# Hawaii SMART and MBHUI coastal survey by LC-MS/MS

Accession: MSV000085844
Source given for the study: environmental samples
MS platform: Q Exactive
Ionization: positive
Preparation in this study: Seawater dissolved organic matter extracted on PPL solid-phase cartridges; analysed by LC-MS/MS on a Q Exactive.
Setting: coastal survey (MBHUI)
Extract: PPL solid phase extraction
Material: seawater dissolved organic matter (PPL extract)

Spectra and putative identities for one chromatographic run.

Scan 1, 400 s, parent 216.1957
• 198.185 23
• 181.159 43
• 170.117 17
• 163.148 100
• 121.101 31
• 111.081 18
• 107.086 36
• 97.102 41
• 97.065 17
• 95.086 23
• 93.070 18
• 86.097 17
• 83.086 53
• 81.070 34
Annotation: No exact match. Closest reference: 3-hydroxylauric acid, CCCCCCCCCC(O)CC(=O)O ([M+H]+ 217.1798), shifted by -0.9840 (+HN -O). 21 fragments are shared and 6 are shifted. That gives C12H25NO2 ([M+H]+). Probably O replaced by NH (such as acid to amide); the site is not known. The link is tentative.
Peaks:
  198.185: C12H24NO+ loss of H2O
  181.159: C12H21O+ loss of H2O + NH3
  163.148: C12H19+ loss of 2 H2O + NH3
  111.081: C7H11O+ loss of C5H15NO
  107.086: C8H11+ loss of C4H15NO2
  97.102: C7H13+ loss of C5H13NO2
  97.065: C6H9O+ loss of C6H17NO
  95.086: C7H11+ loss of C5H15NO2
  93.070: C7H9+ loss of C5H17NO2
  83.086: C6H11+ loss of C6H15NO2
  81.070: C6H9+ loss of C6H17NO2

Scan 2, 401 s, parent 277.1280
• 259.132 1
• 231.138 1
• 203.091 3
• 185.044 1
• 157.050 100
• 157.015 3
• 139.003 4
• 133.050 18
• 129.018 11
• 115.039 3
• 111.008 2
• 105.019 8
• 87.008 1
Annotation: Triethyl citrate, C12H20O7, [M+H]+, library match (level 2). SMILES CCOC(=O)CC(O)(CC(=O)OCC)C(=O)OCC. Compound class: Organic acids and derivatives / Carboxylic acids and derivatives.
Peaks:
  203.091: C9H15O5+ loss of C3H6O2
  157.050: C7H9O4+ loss of C5H12O3
  133.050: C5H9O4+ loss of C7H12O3
  129.018: C5H5O4+ loss of C7H16O3
  115.039: C5H7O3+ loss of C7H14O4
  111.008: C5H3O3+ loss of C7H18O4
  105.019: C3H5O4+ loss of C9H16O3
  87.008: C3H3O3+ loss of C9H18O4

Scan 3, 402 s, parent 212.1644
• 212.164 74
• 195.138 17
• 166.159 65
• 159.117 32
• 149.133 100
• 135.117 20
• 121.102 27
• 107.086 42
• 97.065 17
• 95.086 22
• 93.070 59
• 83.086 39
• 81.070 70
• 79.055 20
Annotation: The ion is C12H22NO2+. Estimated probability 1.00.
Peaks:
  212.164: precursor
  195.138: C12H19O2+ loss of NH3
  166.159: C11H20N+ loss of CH2O2
  159.117: C12H15+ loss of 2 H2O + NH3
  149.133: C11H17+ loss of CH5NO2
  135.117: C10H15+ loss of C2H7NO2
  107.086: C8H11+ loss of C4H11NO2
  97.065: C6H9O+ loss of C6H13NO
  95.086: C7H11+ loss of C5H11NO2
  93.070: C7H9+ loss of C5H13NO2
  83.086: C6H11+ loss of C6H11NO2
  81.070: C6H9+ loss of C6H13NO2
  79.055: C6H7+ loss of C6H15NO2

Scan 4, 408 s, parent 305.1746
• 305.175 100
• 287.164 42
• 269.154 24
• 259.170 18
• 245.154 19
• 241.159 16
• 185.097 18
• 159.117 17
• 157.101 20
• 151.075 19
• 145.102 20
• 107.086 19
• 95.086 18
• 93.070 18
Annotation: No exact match. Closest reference: parthenolide, C=C1C(=O)OC2C1CCC(C)=CCCC1(C)OC21 ([M+H]+ 249.1485), shifted by +56.0262 (+C3H4O). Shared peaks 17, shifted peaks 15. Formula C18H24O4, [M+H]+. The link is tentative.
Peaks:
  305.175: precursor
  287.164: C18H23O3+ loss of H2O
  269.154: C18H21O2+ loss of 2 H2O
  259.170: C17H23O2+ loss of CH2O2
  245.154: C16H21O2+ loss of C2H4O2
  241.159: C17H21O+ loss of CH2O2 + H2O
  185.097: C13H13O+ loss of C5H12O3
  159.117: C12H15+ loss of C6H10O4
  157.101: C12H13+ loss of C6H12O4
  151.075: C9H11O2+ loss of C9H14O2
  145.102: C11H13+ loss of C7H12O4
  107.086: C8H11+ loss of C10H14O4
  95.086: C7H11+
  93.070: C7H9+

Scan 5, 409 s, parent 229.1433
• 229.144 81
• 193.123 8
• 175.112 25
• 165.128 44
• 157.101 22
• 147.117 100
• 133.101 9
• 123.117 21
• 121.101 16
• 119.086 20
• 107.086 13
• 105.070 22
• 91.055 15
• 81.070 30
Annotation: [M+H]+ of C12H20O4. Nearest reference: FA 12:2;O2; the fit is partial. Compound class: fatty acid.
Peaks:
  229.144: precursor
  193.123: C12H17O2+ loss of 2 H2O
  175.112: C12H15O+ loss of 3 H2O
  165.128: C11H17O+ loss of CH2O2 + H2O
  157.101: C12H13+ loss of H8O4
  147.117: C11H15+ loss of CH6O4
  133.101: C10H13+ loss of C2H8O4
  123.117: C9H15+ loss of C3H6O4
  119.086: C9H11+ loss of C3H10O4
  107.086: C8H11+ loss of C4H10O4
  105.070: C8H9+ loss of C4H12O4
  91.055: C7H7+ loss of C5H14O4
  81.070: C6H9+ loss of C6H12O4

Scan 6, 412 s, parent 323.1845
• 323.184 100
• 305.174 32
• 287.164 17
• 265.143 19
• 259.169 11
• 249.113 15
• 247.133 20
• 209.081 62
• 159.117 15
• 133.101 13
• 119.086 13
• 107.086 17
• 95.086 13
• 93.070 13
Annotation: Ion C18H27O5+, likely [M+H]+ of C18H26O5; structure open. Estimated probability 0.85.
Peaks:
  323.184: precursor
  305.174: C18H25O4+ loss of H2O
  287.164: C18H23O3+ loss of 2 H2O
  265.143: C15H21O4+ loss of C3H6O
  259.169: C17H23O2+ loss of CH2O2 + H2O
  249.113: C14H17O4+ loss of C4H10O
  247.133: C15H19O3+ loss of C3H8O2
  209.081: C11H13O4+ loss of C7H14O
  159.117: C12H15+ loss of C6H12O5
  133.101: C10H13+ loss of C8H14O5
  119.086: C9H11+
  107.086: C8H11+
  95.086: C7H11+
  93.070: C7H9+

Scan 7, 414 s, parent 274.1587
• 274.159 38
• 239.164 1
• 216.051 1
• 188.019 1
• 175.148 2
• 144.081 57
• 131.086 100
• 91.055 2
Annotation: Ion C20H20N+, likely [M+H]+ of C20H19N; structure open. Estimated probability 0.95.
Peaks:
  274.159: precursor
  144.081: C10H10N+ loss of C10H10
  131.086: C10H11+ loss of C10H9N

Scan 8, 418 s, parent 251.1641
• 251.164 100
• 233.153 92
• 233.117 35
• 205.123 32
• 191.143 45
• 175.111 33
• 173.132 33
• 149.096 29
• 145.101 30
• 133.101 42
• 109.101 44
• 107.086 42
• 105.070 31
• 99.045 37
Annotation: Ion C15H23O3+, likely [M+H]+ of C15H22O3; structure open. Estimated probability 0.86.
Peaks:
  251.164: precursor
  233.153: C15H21O2+ loss of H2O
  205.123: C13H17O2+ loss of C2H6O
  191.143: C13H19O+ loss of C2H4O2
  175.111: C12H15O+ loss of C3H8O2
  173.132: C13H17+ loss of C2H6O3
  149.096: C10H13O+ loss of C5H10O2
  145.101: C11H13+ loss of C4H10O3
  133.101: C10H13+ loss of C5H10O3
  109.101: C8H13+ loss of C7H10O3
  107.086: C8H11+ loss of C7H12O3
  105.070: C8H9+ loss of C7H14O3
  99.045: C5H7O2+ loss of C10H16O

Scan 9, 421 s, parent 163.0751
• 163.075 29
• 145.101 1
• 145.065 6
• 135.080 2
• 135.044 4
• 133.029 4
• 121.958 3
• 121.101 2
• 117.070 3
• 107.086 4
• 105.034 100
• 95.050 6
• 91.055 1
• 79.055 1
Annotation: The ion is C10H11O2+. Estimated probability 1.00.
Peaks:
  163.075: precursor
  145.065: C10H9O+ loss of H2O
  135.044: C8H7O2+ loss of C2H4
  133.029: C8H5O2+ loss of C2H6
  105.034: C7H5O+ loss of C3H6O
  95.050: C6H7O+ loss of C4H4O

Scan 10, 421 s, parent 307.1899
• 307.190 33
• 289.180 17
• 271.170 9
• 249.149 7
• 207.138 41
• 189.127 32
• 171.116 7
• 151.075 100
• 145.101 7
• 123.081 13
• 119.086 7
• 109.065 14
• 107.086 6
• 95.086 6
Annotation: The ion is C18H27O4+. Estimated probability 1.00.
Peaks:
  307.190: precursor
  289.180: C18H25O3+ loss of H2O
  271.170: C18H23O2+ loss of 2 H2O
  249.149: C15H21O3+ loss of C3H6O
  207.138: C13H19O2+ loss of C5H8O2
  189.127: C13H17O+ loss of C5H10O3
  171.116: C13H15+ loss of C5H12O4
  151.075: C9H11O2+ loss of C9H16O2
  145.101: C11H13+ loss of C7H14O4
  123.081: C8H11O+ loss of C10H16O3
  119.086: C9H11+ loss of C9H16O4
  109.065: C7H9O+ loss of C11H18O3
  107.086: C8H11+
  95.086: C7H11+

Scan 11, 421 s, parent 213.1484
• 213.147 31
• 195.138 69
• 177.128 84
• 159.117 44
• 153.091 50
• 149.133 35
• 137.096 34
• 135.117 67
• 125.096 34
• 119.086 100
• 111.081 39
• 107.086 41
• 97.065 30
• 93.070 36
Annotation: Ion C12H21O3+, likely [M+H]+ of C12H20O3; structure open. Estimated probability 0.88.
Peaks:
  213.147: precursor
  195.138: C12H19O2+ loss of H2O
  177.128: C12H17O+ loss of 2 H2O
  159.117: C12H15+ loss of 3 H2O
  153.091: C9H13O2+ loss of C3H8O
  149.133: C11H17+ loss of CH2O2 + H2O
  137.096: C9H13O+ loss of C3H8O2
  135.117: C10H15+ loss of C2H6O3
  125.096: C8H13O+ loss of C4H8O2
  119.086: C9H11+ loss of C3H10O3
  111.081: C7H11O+ loss of C5H10O2
  107.086: C8H11+ loss of C4H10O3
  97.065: C6H9O+ loss of C6H12O2
  93.070: C7H9+ loss of C5H12O3

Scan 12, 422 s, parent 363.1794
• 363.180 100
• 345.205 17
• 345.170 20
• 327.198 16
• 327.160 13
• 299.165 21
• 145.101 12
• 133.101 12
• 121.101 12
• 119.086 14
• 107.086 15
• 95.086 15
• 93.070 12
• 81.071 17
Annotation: Ion C20H27O6+, likely [M+H]+ of C20H26O6; structure open. Estimated probability 0.84.
Structure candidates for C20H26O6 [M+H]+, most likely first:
  Nodosin, C=C1C(=O)C23CC1CC(O)C2C12COC(O)C1C(C)(C)CCC2OC3=O 16%
  other 84%
Peaks:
  363.180: precursor
  345.170: C20H25O5+ loss of H2O
  327.160: C20H23O4+ loss of 2 H2O
  299.165: C19H23O3+ loss of CH2O2 + H2O
  145.101: C11H13+
  133.101: C10H13+
  119.086: C9H11+
  107.086: C8H11+
  95.086: C7H11+
  93.070: C7H9+
  81.071: C6H9+

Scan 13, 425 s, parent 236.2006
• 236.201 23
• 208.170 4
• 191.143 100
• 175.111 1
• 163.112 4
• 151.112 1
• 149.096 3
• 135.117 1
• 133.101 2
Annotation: The ion is C15H26NO+. Estimated probability 1.00.
Peaks:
  236.201: precursor
  191.143: C13H19O+ loss of C2H7N

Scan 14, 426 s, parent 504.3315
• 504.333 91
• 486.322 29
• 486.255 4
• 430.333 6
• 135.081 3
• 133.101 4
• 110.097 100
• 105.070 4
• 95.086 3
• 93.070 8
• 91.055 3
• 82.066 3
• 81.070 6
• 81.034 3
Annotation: The ion is C29H46NO6+. Estimated probability 1.00.
Peaks:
  504.333: precursor
  486.322: C29H44NO5+ loss of H2O
  430.333: C27H44NO3+ loss of C2H2O3
  133.101: C10H13+
  110.097: C7H12N+
  93.070: C7H9+
  81.070: C6H9+

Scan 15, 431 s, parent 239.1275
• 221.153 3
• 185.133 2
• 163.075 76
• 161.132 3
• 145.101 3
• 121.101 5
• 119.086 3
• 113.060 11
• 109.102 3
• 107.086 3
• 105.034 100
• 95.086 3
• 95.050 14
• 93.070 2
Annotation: Ion C13H19O4+, likely [M+H]+ of C13H18O4; structure open. Class: Benzene and substituted derivatives. Estimated probability 0.98.
Peaks:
  163.075: C10H11O2+ loss of C3H8O2
  113.060: C6H9O2+ loss of C7H10O2
  105.034: C7H5O+ loss of C6H14O3
  95.050: C6H7O+ loss of C7H12O3

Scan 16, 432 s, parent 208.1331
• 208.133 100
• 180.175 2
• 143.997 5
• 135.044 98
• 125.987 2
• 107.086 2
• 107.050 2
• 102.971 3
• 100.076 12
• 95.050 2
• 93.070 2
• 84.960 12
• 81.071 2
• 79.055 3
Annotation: The ion is C12H18NO2+. Class: Benzene and substituted derivatives. Estimated probability 1.00.
Peaks:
  208.133: precursor
  135.044: C8H7O2+ loss of C4H11N
  100.076: C5H10NO+ loss of C7H8O

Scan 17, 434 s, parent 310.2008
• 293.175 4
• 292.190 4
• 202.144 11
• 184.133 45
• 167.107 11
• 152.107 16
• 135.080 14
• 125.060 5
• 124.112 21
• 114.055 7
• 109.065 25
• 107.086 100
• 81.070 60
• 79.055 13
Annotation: The ion is C17H28NO4+. Estimated probability 1.00.
Peaks:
  293.175: C17H25O4+ loss of NH3
  292.190: C17H26NO3+ loss of H2O
  202.144: C10H20NO3+ loss of C7H8O
  184.133: C10H18NO2+ loss of C7H10O2
  167.107: C10H15O2+ loss of C7H13NO2
  152.107: C9H14NO+ loss of C8H14O3
  135.080: C9H11O+ loss of C8H17NO3
  125.060: C7H9O2+ loss of C10H19NO2
  124.112: C8H14N+ loss of C9H14O4
  114.055: C5H8NO2+ loss of C12H20O2
  109.065: C7H9O+
  107.086: C8H11+
  81.070: C6H9+
  79.055: C6H7+

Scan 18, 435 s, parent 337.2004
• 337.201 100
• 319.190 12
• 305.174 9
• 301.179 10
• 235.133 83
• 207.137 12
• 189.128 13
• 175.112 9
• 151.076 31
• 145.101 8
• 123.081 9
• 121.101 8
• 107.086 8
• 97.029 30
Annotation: The ion is C19H29O5+. Estimated probability 1.00.
Peaks:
  337.201: precursor
  319.190: C19H27O4+ loss of H2O
  305.174: C18H25O4+ loss of CH4O
  235.133: C14H19O3+ loss of C5H10O2
  189.128: C13H17O+ loss of C6H12O4
  175.112: C12H15O+ loss of C7H14O4
  151.076: C9H11O2+ loss of C10H18O3
  145.101: C11H13+ loss of C8H16O5
  123.081: C8H11O+
  107.086: C8H11+
  97.029: C5H5O2+

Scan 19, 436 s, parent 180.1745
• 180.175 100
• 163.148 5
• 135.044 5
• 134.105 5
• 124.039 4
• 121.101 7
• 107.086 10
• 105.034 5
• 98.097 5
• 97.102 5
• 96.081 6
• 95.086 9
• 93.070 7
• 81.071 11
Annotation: The ion is C12H22N+. May be an in-source fragment. Estimated probability 1.00.
Peaks:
  180.175: precursor
  163.148: C12H19+ loss of NH3
  107.086: C8H11+ loss of C4H11N
  98.097: C6H12N+ loss of C6H10
  97.102: C7H13+ loss of C5H9N
  96.081: C6H10N+ loss of C6H12
  95.086: C7H11+ loss of C5H11N
  93.070: C7H9+ loss of C5H13N
  81.071: C6H9+ loss of C6H13N

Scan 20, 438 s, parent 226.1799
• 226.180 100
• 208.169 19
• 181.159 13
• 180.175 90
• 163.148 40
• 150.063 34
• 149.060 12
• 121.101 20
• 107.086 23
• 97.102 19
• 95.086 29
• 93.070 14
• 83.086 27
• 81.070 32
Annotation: The ion is C13H24NO2+. Estimated probability 1.00.
Structure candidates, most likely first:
  13-amino-13-oxotridecanoic acid, NC(=O)CCCCCCCCCCCC(=O)O as [M+H-H2O]+ (in silico) 9%
  azacyclotetradecane-2,14-dione, O=C1CCCCCCCCCCCC(=O)N1 as [M+H]+ 3%
  12-(methylamino)-12-oxododecanoic acid, CNC(=O)CCCCCCCCCCC(=O)O as [M+H-H2O]+ 3%
  other 85%
Peaks:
  226.180: precursor
  208.169: C13H22NO+ loss of H2O
  181.159: C12H21O+ loss of CH3NO
  180.175: C12H22N+ loss of CH2O2
  163.148: C12H19+ loss of CH5NO2
  107.086: C8H11+ loss of C5H13NO2
  97.102: C7H13+ loss of C6H11NO2
  95.086: C7H11+ loss of C6H13NO2
  93.070: C7H9+ loss of C6H15NO2
  83.086: C6H11+ loss of C7H13NO2
  81.070: C6H9+ loss of C7H15NO2

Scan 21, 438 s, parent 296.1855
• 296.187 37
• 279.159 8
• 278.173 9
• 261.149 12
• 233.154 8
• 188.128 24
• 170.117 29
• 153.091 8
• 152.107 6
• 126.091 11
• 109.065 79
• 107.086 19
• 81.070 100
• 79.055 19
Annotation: The ion is C16H26NO4+. Estimated probability 1.00.
Peaks:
  296.187: precursor
  261.149: C16H21O3+ loss of H2O + NH3
  233.154: C15H21O2+ loss of CH5NO2
  188.128: C9H18NO3+ loss of C7H8O
  170.117: C9H16NO2+ loss of C7H10O2
  153.091: C9H13O2+ loss of C7H13NO2
  152.107: C9H14NO+ loss of C7H12O3
  126.091: C7H12NO+ loss of C9H14O3
  109.065: C7H9O+ loss of C9H17NO3
  107.086: C8H11+ loss of C8H15NO4
  81.070: C6H9+
  79.055: C6H7+

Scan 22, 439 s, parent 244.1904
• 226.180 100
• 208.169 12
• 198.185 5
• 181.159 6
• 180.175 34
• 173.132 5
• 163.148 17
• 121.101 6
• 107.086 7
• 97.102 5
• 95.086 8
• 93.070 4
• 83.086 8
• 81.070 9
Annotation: Ion C13H26NO3+, likely [M+H]+ of C13H25NO3; structure open. Class: Fatty Acyls. Estimated probability 0.99.
Structure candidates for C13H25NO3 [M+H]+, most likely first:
  13-amino-13-oxotridecanoic acid, NC(=O)CCCCCCCCCCCC(=O)O (in silico) 21%
  other 79%
Peaks:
  226.180: C13H24NO2+ loss of H2O
  208.169: C13H22NO+ loss of 2 H2O
  198.185: C12H24NO+ loss of CH2O2
  181.159: C12H21O+ loss of CH5NO2
  180.175: C12H22N+ loss of CH2O2 + H2O
  173.132: C13H17+ loss of H9NO3
  163.148: C12H19+ loss of CH7NO3
  107.086: C8H11+ loss of C5H15NO3
  97.102: C7H13+ loss of C6H13NO3
  95.086: C7H11+ loss of C6H15NO3
  83.086: C6H11+ loss of C7H15NO3
  81.070: C6H9+ loss of C7H17NO3

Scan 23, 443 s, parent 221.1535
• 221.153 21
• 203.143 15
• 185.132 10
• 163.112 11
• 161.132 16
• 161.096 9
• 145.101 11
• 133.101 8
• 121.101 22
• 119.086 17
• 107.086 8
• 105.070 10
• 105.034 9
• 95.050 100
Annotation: The ion is C14H21O2+. Estimated probability 1.00.
Peaks:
  221.153: precursor
  203.143: C14H19O+ loss of H2O
  185.132: C14H17+ loss of 2 H2O
  163.112: C11H15O+ loss of C3H6O
  161.132: C12H17+ loss of C2H4O2
  161.096: C11H13O+ loss of C3H8O
  145.101: C11H13+ loss of C3H8O2
  133.101: C10H13+ loss of C4H8O2
  119.086: C9H11+ loss of C5H10O2
  107.086: C8H11+ loss of C6H10O2
  105.070: C8H9+ loss of C6H12O2
  105.034: C7H5O+ loss of C7H16O
  95.050: C6H7O+ loss of C8H14O

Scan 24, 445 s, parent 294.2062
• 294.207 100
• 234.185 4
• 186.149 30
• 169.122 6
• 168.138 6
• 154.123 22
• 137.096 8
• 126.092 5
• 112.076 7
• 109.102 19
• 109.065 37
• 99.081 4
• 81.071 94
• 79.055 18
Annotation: The ion is C17H28NO3+. Estimated probability 0.99.
Peaks:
  294.207: precursor
  186.149: C10H20NO2+ loss of C7H8O
  169.122: C10H17O2+ loss of C7H11NO
  168.138: C10H18NO+ loss of C7H10O2
  154.123: C9H16NO+ loss of C8H12O2
  137.096: C9H13O+ loss of C8H15NO2
  126.092: C7H12NO+ loss of C10H16O2
  112.076: C6H10NO+ loss of C11H18O2
  109.102: C8H13+ loss of C9H15NO3
  109.065: C7H9O+ loss of C10H19NO2
  99.081: C6H11O+ loss of C11H17NO2
  81.071: C6H9+
  79.055: C6H7+

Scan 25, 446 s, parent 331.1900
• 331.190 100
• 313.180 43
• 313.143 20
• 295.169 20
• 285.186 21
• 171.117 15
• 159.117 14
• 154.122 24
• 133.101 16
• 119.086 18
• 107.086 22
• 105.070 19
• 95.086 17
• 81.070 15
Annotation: The ion is C20H27O4+. Estimated probability 0.99.
Peaks:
  331.190: precursor
  313.180: C20H25O3+ loss of H2O
  295.169: C20H23O2+ loss of 2 H2O
  285.186: C19H25O2+ loss of CH2O2
  171.117: C13H15+ loss of C7H12O4
  159.117: C12H15+ loss of C8H12O4
  133.101: C10H13+ loss of C10H14O4
  119.086: C9H11+
  107.086: C8H11+
  105.070: C8H9+
  95.086: C7H11+
  81.070: C6H9+

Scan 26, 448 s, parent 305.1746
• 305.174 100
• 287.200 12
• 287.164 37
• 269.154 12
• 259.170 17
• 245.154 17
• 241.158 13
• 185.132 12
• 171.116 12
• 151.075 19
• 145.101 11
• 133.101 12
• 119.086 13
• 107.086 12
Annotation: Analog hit: parthenolide | C=C1C(=O)OC2C1CCC(C)=CCCC1(C)OC21 | [M+H]+ | delta +56.0262 | +C3H4O. (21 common, 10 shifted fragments) Ion C18H25O4+, neutral C18H24O4. The link is tentative.
Peaks:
  305.174: precursor
  287.164: C18H23O3+ loss of H2O
  269.154: C18H21O2+ loss of 2 H2O
  259.170: C17H23O2+ loss of CH2O2
  245.154: C16H21O2+ loss of C2H4O2
  185.132: C14H17+ loss of C4H8O4
  171.116: C13H15+ loss of C5H10O4
  151.075: C9H11O2+ loss of C9H14O2
  145.101: C11H13+ loss of C7H12O4
  133.101: C10H13+ loss of C8H12O4
  119.086: C9H11+ loss of C9H14O4
  107.086: C8H11+ loss of C10H14O4

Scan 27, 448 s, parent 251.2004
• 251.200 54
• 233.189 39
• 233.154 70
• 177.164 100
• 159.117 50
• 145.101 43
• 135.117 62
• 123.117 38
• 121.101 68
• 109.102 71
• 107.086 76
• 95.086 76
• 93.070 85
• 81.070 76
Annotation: The ion is C16H27O2+. Estimated probability 1.00.
Peaks:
  251.200: precursor
  177.164: C13H21+ loss of C3H6O2
  135.117: C10H15+ loss of C6H12O2
  123.117: C9H15+ loss of C7H12O2
  109.102: C8H13+ loss of C8H14O2
  107.086: C8H11+ loss of C8H16O2
  95.086: C7H11+ loss of C9H16O2
  93.070: C7H9+ loss of C9H18O2
  81.070: C6H9+ loss of C10H18O2

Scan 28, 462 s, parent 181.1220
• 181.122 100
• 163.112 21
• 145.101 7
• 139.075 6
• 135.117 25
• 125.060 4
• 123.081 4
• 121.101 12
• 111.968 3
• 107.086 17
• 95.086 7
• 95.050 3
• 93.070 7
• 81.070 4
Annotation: [M+H]+, C11H16O2, CC1(C)CCCC2(C)OC(=O)C=C12, Dihydroactinidiolide [level 2] No standard was run, so an isomer is possible. Compound class: Organoheterocyclic compounds > Benzofurans.
Peaks:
  181.122: precursor
  163.112: C11H15O+ loss of H2O
  145.101: C11H13+ loss of 2 H2O
  139.075: C8H11O2+ loss of C3H6
  135.117: C10H15+ loss of CH2O2
  125.060: C7H9O2+ loss of C4H8
  123.081: C8H11O+ loss of C3H6O
  107.086: C8H11+ loss of C3H6O2
  95.086: C7H11+ loss of C4H6O2
  93.070: C7H9+ loss of C4H8O2
  81.070: C6H9+ loss of C5H8O2

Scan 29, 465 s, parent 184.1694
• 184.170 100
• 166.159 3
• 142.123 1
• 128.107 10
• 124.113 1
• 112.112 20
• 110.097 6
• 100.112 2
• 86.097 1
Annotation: Ion C11H22NO+, likely [M+H]+ of C11H21NO; structure open. Estimated probability 0.97.
Peaks:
  184.170: precursor
  166.159: C11H20N+ loss of H2O
  142.123: C8H16NO+ loss of C3H6
  128.107: C7H14NO+ loss of C4H8
  124.113: C8H14N+ loss of C3H8O
  112.112: C7H14N+ loss of C4H8O
  110.097: C7H12N+ loss of C4H10O
  100.112: C6H14N+ loss of C5H8O
  86.097: C5H12N+ loss of C6H10O

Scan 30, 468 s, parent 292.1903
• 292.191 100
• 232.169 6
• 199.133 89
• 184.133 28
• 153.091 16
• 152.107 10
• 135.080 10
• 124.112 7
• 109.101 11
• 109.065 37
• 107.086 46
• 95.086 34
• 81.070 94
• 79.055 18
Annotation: The ion is C17H26NO3+. Estimated probability 0.97.
Peaks:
  292.191: precursor
  232.169: C15H22NO+ loss of C2H4O2
  199.133: C11H19O3+ loss of C6H7N
  184.133: C10H18NO2+ loss of C7H8O
  153.091: C9H13O2+ loss of C8H13NO
  152.107: C9H14NO+ loss of C8H12O2
  135.080: C9H11O+ loss of C8H15NO2
  124.112: C8H14N+ loss of C9H12O3
  109.101: C8H13+ loss of C9H13NO3
  109.065: C7H9O+ loss of C10H17NO2
  107.086: C8H11+ loss of C9H15NO3
  95.086: C7H11+ loss of C10H15NO3
  81.070: C6H9+
  79.055: C6H7+

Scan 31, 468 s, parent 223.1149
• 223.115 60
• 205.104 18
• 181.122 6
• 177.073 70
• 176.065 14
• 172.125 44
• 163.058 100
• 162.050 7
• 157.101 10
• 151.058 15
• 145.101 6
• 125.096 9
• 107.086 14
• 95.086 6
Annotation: The ion is C13H19OS+. Estimated probability 0.97.
Peaks:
  223.115: precursor
  205.104: C13H17S+ loss of H2O
  177.073: C11H13S+ loss of C2H6O
  176.065: C11H12S+•
  172.125: C13H16+•
  163.058: C10H11S+ loss of C3H8O
  157.101: C12H13+ loss of CH6OS
  151.058: C9H11S+ loss of C4H8O
  145.101: C11H13+ loss of C2H6OS
  125.096: C8H13O+ loss of C5H6S
  107.086: C8H11+ loss of C5H8OS
  95.086: C7H11+ loss of C6H8OS

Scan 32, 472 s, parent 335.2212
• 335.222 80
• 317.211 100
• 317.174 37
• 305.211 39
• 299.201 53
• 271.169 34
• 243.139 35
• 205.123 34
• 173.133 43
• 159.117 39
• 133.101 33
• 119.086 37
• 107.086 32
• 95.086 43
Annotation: The ion is C20H31O4+. Estimated probability 1.00.
Peaks:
  335.222: precursor
  317.211: C20H29O3+ loss of H2O
  305.211: C19H29O3+ loss of CH2O
  299.201: C20H27O2+ loss of 2 H2O
  271.169: C18H23O2+ loss of C2H8O2
  205.123: C13H17O2+ loss of C7H14O2
  173.133: C13H17+ loss of C7H14O4
  159.117: C12H15+ loss of C8H16O4
  133.101: C10H13+
  119.086: C9H11+
  107.086: C8H11+
  95.086: C7H11+

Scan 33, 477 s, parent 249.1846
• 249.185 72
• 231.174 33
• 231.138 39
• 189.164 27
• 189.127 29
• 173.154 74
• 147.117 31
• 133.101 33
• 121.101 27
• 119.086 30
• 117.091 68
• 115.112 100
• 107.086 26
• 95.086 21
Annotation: The ion is C16H25O2+. Estimated probability 1.00.
Peaks:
  249.185: precursor
  189.164: C14H21+ loss of C2H4O2
  189.127: C13H17O+ loss of C3H8O
  173.154: C10H21O2+ loss of C6H4
  147.117: C11H15+ loss of C5H10O2
  133.101: C10H13+ loss of C6H12O2
  119.086: C9H11+ loss of C7H14O2
  117.091: C6H13O2+ loss of C10H12
  115.112: C7H15O+ loss of C9H10O
  107.086: C8H11+ loss of C8H14O2
  95.086: C7H11+ loss of C9H14O2
